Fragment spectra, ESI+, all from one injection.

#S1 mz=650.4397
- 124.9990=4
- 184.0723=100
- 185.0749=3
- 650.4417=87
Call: Fragment formulas: 184.0723 C5H15NO4P+, 124.9990 C2H6O4P+. The ion is C33H65NO9P+. Class: Glycerophospholipids. (p = 1.00). Eluted at 366 s.

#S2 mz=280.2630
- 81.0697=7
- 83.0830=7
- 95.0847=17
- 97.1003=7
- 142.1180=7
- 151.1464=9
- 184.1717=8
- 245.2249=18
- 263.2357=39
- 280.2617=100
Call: Peaks explained: 263.2357 C18H31O+, 245.2249 C18H29+. The ion is C18H34NO+. (p = 1.00). Eluted at 366 s.

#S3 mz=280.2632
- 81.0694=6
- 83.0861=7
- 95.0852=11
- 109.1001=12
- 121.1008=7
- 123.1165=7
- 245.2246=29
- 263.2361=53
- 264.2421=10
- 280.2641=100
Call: Assigned ions: 263.2361 C18H31O+, 245.2246 C18H29+, 123.1165 C9H15+, 121.1008 C9H13+, 109.1001 C8H13+, 95.0852 C7H11+. The ion is C18H34NO+. (p = 1.00). Eluted at 356 s.

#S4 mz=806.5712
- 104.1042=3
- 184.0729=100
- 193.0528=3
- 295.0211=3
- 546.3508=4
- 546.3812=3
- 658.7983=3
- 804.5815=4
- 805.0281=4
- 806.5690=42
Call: Fragments are those of a phosphatidylcholine. Mass fits PC 38:6, C46H80NO8P, as [M+H]+. Eluted at 339 s.

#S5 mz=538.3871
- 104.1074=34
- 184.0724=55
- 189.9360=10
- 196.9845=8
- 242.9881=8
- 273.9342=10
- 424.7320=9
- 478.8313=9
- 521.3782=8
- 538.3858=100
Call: Assigned ions: 196.9845 C4H6O7P+, 184.0724 C5H15NO4P+, 104.1074 C5H14NO+. Lipid: LPC 19:0 (C27H56NO7P, [M+H]+). The spectrum gives chain length, not branching or attachment site. Eluted at 359 s.

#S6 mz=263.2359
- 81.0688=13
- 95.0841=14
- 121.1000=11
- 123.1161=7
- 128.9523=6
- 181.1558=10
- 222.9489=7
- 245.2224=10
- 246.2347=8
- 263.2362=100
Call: Fragments: 123.1161 C9H15+, 121.1000 C9H13+, 95.0841 C7H11+, 81.0688 C6H9+. The ion is C18H31O+. (p = 0.98). Eluted at 359 s.

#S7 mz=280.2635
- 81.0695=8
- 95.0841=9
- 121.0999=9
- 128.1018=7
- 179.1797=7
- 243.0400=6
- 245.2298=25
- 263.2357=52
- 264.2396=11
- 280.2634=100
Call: Peaks explained: 263.2357 C18H31O+, 121.0999 C9H13+. The ion is C18H34NO+. (p = 0.95). Eluted at 355 s.

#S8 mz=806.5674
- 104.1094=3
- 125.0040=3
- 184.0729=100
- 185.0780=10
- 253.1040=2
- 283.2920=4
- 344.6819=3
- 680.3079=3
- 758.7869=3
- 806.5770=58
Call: [M+H]+ of PC 38:6, C46H80NO8P (rule-based lipid annotation). Sum composition; the individual chains are not resolved. Eluted at 341 s.

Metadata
Sample origin: Mus musculus
Instrument: maXis
Study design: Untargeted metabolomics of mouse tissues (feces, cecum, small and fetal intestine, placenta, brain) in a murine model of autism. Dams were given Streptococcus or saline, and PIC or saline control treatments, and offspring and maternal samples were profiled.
Project: CalTech murine model autism study
